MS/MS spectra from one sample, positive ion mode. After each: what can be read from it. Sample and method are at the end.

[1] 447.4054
85.1011:0.09 "C6H13+"
89.0594:1.00
99.1189:0.04
117.0893:0.05
133.0846:0.30
151.0910:0.07
177.1086:0.11
195.1201:0.33
341.3358:0.05
447.4078:0.18 "C26H55O5+ (precursor)"
Interpretation: C26H55O5+; most likely C26H54O5 as [M+H]+. No structure assigned. Estimated probability 0.92. RT = 430 s.
Candidates for C26H54O5 [M+H]+, with the chance of each: 49% 2-[2-[2-(2-octadecoxyethoxy)ethoxy]ethoxy]ethanol, CCCCCCCCCCCCCCCCCCOCCOCCOCCOCCO; 51% not listed

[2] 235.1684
95.0493:0.02 "C6H7O+ (loss of C9H16O)"
163.0766:0.01
163.1123:0.01 "C11H15O+ (loss of C4H8O)"
177.0394:0.01
177.0891:0.01
179.1076:0.15 "C11H15O2+ (loss of C4H8)"
180.1111:0.02
202.0606:0.01
221.0365:0.01
235.1683:1.00 "C15H23O2+ (precursor)"
Interpretation: C15H23O2+; most likely C15H22O2 as [M+H]+. No structure assigned. Estimated probability 0.94. RT = 280 s

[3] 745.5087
309.2787:0.01 "C20H37O2+"
310.2826:0.01
463.2511:0.01
743.4893:0.01
745.5076:1.00 "C38H74NaO12+ (precursor)"
Interpretation: C38H74NaO12+; most likely C38H74O12 as [M+Na]+. No structure assigned. Estimated probability 0.97. RT = 342 s.
Candidates for C38H74O12 [M+Na]+, with the chance of each: 23% CCCCCCCCC=CCCCCCCCC(=O)OCCOCCOCCOCCOCCOCCOCCOCCOCCOCCO (in silico); 77% not listed

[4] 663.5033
171.1375:1.00 "C10H19O2+"
172.1402:0.10
199.1682:0.74 "C12H23O2+"
200.1711:0.08
227.2000:0.75 "C14H27O2+"
228.2029:0.08
255.2312:0.93 "C16H31O2+"
256.2346:0.20
Interpretation: Composition C36H71O10+; not identified further. Another ion of the same compound would help confirm this. Estimated probability 0.96. RT = 423 s

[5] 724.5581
117.0893:0.04
171.1382:0.60 "C10H19O2+"
172.1406:0.08
255.2321:1.00 "C16H31O2+"
256.2318:0.13
721.4893:0.11
722.4946:0.05
724.5562:0.35 "C38H78NO11+ (precursor)"
Interpretation: C38H78NO11+; most likely C38H74O11 as [M+NH4]+. No structure assigned. Estimated probability 0.93. RT = 417 s.
Candidates for C38H74O11 [M+NH4]+, with the chance of each: 18% CCCCCCCCCCCCCC(=O)OCCOCCOCCOCCOCCOCCOCCOCCOC(=O)CCCCCCC (in silico); 4% CCCCCCCCCCCC(=O)OCCOCCOCCOCCOCCOCCOCCOCCOC(=O)CCCCCCCCC; 78% not listed

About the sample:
Species: Homo sapiens
Mass spectrometer: maXis
Study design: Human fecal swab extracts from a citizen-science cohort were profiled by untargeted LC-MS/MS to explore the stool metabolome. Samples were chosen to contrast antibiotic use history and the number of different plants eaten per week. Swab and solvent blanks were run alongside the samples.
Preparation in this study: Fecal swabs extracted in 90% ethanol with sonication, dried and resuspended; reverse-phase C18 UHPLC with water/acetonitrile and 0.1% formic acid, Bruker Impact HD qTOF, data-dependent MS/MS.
Extract: 90% ethanol
Material: feces (swab extract)
Project: AMG 500 09202016
Keywords: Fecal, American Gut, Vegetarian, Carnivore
